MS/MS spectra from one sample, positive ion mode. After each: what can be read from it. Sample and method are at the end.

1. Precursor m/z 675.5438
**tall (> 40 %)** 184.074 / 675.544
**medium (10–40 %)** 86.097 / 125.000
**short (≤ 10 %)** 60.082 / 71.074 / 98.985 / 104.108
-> sphingomyelin; SM 32:1;O2; C37H75N2O6P; [M+H]+. RT = 900 s

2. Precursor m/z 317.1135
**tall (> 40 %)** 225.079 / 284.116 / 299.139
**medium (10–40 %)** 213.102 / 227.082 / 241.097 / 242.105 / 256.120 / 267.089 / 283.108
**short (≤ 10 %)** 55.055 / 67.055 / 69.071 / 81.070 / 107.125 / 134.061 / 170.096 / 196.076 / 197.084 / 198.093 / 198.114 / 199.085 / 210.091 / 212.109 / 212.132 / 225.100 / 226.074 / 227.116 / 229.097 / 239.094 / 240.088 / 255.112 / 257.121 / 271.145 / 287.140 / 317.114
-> Unassigned. RT = 901 s

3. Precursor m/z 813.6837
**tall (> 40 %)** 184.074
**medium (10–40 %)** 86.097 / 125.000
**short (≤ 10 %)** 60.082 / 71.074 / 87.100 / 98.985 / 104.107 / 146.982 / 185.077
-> Fragments: 184.074 C5H15NO4P+, 125.000 C2H6O4P+, 86.097 C5H12N+. Fragments are those of a sphingomyelin. Mass fits SM 42:2;O2, C47H93N2O6P, as [M+H]+. RT = 902 s

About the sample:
Source: Homo sapiens
Study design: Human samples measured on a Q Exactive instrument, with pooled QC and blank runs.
Sample metadata: method: Q Exactive
Title: data grenoble-08-06-2020-blabla
